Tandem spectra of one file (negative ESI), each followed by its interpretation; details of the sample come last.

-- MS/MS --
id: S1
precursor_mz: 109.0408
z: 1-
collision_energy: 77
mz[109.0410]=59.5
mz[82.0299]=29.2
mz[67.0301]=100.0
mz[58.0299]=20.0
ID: Likely formula C5H6N2O ([M-H]-, ion C5H5N2O-). Estimated probability 0.99. Retention 186 s.
Fragment ions: 109.0410 C5H5N2O- precursor; 82.0299 C4H4NO- loss of HCN; 67.0301 C3H3N2- loss of C2H2O
Ranked candidates for C5H6N2O [M-H]-: N-[(Z)-2-cyanoethenyl]acetamide, CC(=O)NC=CC#N (0.36); N-(1-cyanoethenyl)acetamide, C=C(C#N)NC(C)=O (0.12); 1-Acetylimidazole, CC(=O)n1ccnc1 (0.04); none of these (0.48)

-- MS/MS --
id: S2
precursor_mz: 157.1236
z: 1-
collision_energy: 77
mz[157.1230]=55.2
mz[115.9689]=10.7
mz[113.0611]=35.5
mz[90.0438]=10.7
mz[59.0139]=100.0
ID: Likely formula C9H18O2 ([M-H]-, ion C9H17O2-). Estimated probability 0.95. Retention 186 s.
Fragment ions: 157.1230 C9H17O2- precursor; 113.0611 C6H9O2- loss of C3H8; 59.0139 C2H3O2- loss of C7H14
Ranked candidates for C9H18O2 [M-H]-: Heptyl acetate, CCCCCCCOC(C)=O (0.10); none of these (0.90)

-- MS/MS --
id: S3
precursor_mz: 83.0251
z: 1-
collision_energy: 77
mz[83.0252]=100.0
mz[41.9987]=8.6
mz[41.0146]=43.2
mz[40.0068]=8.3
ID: Likely formula C3H4N2O ([M-H]-, ion C3H3N2O-). Estimated probability 0.96. Retention 187 s.
Fragment ions: 83.0252 C3H3N2O- precursor; 41.9987 CNO- loss of C2H3N
Ranked candidates for C3H4N2O [M-H]-: N-cyanoacetamide, CC(=O)NC#N (0.24); none of these (0.76)

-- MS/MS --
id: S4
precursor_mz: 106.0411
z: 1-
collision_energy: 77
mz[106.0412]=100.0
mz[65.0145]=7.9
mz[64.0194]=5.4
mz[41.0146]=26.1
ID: Ion formula C5H4N3-; adduct and structure open. Estimated probability 1.00. Retention 187 s.
Fragment ions: 106.0412 C5H4N3- precursor; 65.0145 C3HN2- loss of C2H3N; 64.0194 C4H2N- loss of CH2N2

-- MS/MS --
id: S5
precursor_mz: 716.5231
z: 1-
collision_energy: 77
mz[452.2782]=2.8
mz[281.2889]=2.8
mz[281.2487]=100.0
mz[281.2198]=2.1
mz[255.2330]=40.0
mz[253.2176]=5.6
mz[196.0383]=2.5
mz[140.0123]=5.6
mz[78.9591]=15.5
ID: [M-H]- of PE 16:0_18:1, C39H76NO8P (rule-based lipid annotation). Double-bond positions are not determined. Retention 188 s.
Fragment ions: 281.2487 C18H33O2-; 255.2330 C16H31O2-; 253.2176 C16H29O2-; 140.0123 C2H7NO4P-; 78.9591 O3P-

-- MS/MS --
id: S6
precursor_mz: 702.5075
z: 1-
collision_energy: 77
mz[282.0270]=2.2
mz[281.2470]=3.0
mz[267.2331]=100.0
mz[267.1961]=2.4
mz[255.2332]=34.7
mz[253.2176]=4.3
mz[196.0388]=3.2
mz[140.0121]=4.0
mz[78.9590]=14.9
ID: Lipid: PE 16:0_17:1 (C38H74NO8P, [M-H]-). Chain lengths come from the fragments; sn-positions and double-bond positions are open. Retention 188 s.
Fragment ions: 267.2331 C17H31O2-; 255.2332 C16H31O2-; 253.2176 C16H29O2-; 78.9590 O3P-

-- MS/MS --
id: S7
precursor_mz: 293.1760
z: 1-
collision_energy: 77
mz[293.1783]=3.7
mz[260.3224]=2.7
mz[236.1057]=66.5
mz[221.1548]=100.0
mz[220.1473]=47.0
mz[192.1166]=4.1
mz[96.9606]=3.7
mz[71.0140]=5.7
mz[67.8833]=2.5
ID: Unknown. Retention 189 s.

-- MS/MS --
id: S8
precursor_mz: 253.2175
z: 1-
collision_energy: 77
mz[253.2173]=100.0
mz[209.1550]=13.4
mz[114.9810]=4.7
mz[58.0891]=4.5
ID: Ion formula C16H29O2-; adduct and structure open. Possibly formed in the source. Estimated probability 1.00. Retention 189 s.
Fragment ions: 253.2173 C16H29O2- precursor; 209.1550 C13H21O2- loss of C3H8

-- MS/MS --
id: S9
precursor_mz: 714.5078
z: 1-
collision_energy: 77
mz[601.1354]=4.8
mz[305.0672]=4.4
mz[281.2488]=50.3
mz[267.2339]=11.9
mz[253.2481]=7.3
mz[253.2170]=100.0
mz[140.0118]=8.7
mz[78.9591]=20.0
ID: Level 3: PE 16:1_18:1 | C39H74NO8P | [M-H]-. Retention 189 s.
Fragment ions: 281.2488 C18H33O2-; 267.2339 C17H31O2-; 253.2170 C16H29O2-; 140.0118 C2H7NO4P-; 78.9591 O3P-

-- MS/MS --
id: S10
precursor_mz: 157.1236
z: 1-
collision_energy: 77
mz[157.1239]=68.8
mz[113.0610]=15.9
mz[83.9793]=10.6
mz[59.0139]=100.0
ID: Likely formula C9H18O2 ([M-H]-, ion C9H17O2-). Estimated probability 0.98. Retention 190 s.
Fragment ions: 157.1239 C9H17O2- precursor; 113.0610 C6H9O2- loss of C3H8; 59.0139 C2H3O2- loss of C7H14

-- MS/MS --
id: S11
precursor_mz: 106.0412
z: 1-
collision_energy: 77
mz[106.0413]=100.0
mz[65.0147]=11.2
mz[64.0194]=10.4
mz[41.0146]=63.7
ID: Likely formula C5H5N3 ([M-H]-, ion C5H4N3-). Estimated probability 0.90. Retention 191 s.
Fragment ions: 106.0413 C5H4N3- precursor; 65.0147 C3HN2- loss of C2H3N; 64.0194 C4H2N- loss of CH2N2
Ranked candidates for C5H5N3 [M-H]-: 5-ethynyl-1H-imidazol-2-amine, C#Cc1cnc(N)[nH]1 (0.11); CC(CC#N)=NC#N (in silico) (0.04); none of these (0.85)

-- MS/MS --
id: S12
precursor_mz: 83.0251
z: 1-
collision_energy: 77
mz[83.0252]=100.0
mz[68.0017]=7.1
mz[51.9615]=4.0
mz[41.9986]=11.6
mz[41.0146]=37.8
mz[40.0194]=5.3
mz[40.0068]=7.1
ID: Ion formula C3H3N2O-; adduct and structure open. Estimated probability 1.00. Retention 191 s.
Fragment ions: 83.0252 C3H3N2O- precursor; 68.0017 C2N2O-•; 41.9986 CNO- loss of C2H3N; 40.0194 C2H2N- loss of HNCO

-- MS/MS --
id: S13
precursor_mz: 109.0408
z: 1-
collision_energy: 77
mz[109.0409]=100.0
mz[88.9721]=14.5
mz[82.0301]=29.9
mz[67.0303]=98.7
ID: Likely formula C5H6N2O ([M-H]-, ion C5H5N2O-). Estimated probability 0.99. Retention 191 s.
Fragment ions: 109.0409 C5H5N2O- precursor; 82.0301 C4H4NO- loss of HCN; 67.0303 C3H3N2- loss of C2H2O
Ranked candidates for C5H6N2O [M-H]-: 1-Acetylimidazole, CC(=O)n1ccnc1 (0.36); N-(1-cyanoethenyl)acetamide, C=C(C#N)NC(C)=O (0.06); none of these (0.58)

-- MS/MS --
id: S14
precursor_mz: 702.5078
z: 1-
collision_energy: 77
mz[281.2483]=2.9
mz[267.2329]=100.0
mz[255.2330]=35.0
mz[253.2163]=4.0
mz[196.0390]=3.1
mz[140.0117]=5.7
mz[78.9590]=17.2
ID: Lipid: PE 16:0_17:1 (C38H74NO8P, [M-H]-). Chain lengths come from the fragments; sn-positions and double-bond positions are open. Retention 192 s.
Fragment ions: 267.2329 C17H31O2-; 255.2330 C16H31O2-; 140.0117 C2H7NO4P-; 78.9590 O3P-

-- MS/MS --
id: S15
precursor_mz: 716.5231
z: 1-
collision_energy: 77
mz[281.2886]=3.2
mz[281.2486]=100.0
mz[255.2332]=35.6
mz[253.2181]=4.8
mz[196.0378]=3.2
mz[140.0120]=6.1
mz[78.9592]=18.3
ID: Lipid: PE 16:0_18:1 (C39H76NO8P, [M-H]-). Retention 192 s.
Fragment ions: 281.2486 C18H33O2-; 255.2332 C16H31O2-; 253.2181 C16H29O2-; 140.0120 C2H7NO4P-; 78.9592 O3P-

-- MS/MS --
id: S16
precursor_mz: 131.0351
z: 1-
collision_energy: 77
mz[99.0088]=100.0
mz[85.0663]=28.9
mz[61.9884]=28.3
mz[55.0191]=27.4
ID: Ion formula C5H7O4-; adduct and structure open. Estimated probability 1.00. Retention 192 s.
Fragment ions: 99.0088 C4H3O3- loss of CH4O; 55.0191 C3H3O- loss of C2H4O3

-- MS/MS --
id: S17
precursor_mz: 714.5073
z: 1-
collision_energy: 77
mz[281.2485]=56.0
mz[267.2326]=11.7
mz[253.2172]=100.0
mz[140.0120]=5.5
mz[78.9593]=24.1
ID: [M-H]- of PE 16:1_18:1, C39H74NO8P (rule-based lipid annotation). Chain lengths come from the fragments; sn-positions and double-bond positions are open. Retention 193 s.
Fragment ions: 281.2485 C18H33O2-; 267.2326 C17H31O2-; 253.2172 C16H29O2-; 140.0120 C2H7NO4P-; 78.9593 O3P-

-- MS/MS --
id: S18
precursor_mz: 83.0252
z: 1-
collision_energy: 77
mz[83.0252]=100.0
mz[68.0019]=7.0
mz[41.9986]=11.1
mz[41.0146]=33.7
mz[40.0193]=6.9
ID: Ion formula C3H3N2O-; adduct and structure open. Estimated probability 1.00. Retention 195 s.
Fragment ions: 83.0252 C3H3N2O- precursor; 68.0019 C2N2O-•; 41.9986 CNO- loss of C2H3N; 40.0193 C2H2N- loss of HNCO

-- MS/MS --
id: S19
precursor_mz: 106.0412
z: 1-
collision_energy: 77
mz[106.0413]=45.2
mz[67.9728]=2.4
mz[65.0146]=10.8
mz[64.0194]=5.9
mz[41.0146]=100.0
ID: Likely formula C5H5N3 ([M-H]-, ion C5H4N3-). Estimated probability 0.90. Retention 195 s.
Fragment ions: 106.0413 C5H4N3- precursor; 65.0146 C3HN2- loss of C2H3N; 64.0194 C4H2N- loss of CH2N2
Ranked candidates for C5H5N3 [M-H]-: 5-ethynyl-1H-imidazol-2-amine, C#Cc1cnc(N)[nH]1 (0.11); CC(CC#N)=NC#N (in silico) (0.04); none of these (0.85)

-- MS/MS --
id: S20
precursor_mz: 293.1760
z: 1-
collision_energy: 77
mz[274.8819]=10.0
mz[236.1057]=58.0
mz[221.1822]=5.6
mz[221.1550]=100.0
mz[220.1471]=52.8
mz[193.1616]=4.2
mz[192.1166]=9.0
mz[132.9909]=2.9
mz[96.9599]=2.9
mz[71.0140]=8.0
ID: Unknown. Retention 195 s.

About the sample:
Source: Escherichia coli
Acquired on: Thermo Orbitrap Exploris 240
Preparation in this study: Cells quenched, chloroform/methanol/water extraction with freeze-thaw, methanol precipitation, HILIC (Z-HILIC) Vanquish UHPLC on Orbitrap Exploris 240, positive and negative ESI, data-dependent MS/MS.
Sample: material: bacterial cell pellet; treatment: untreated growth control; strain: clinical isolate; time: 2 h; timepoint: 2h
Title: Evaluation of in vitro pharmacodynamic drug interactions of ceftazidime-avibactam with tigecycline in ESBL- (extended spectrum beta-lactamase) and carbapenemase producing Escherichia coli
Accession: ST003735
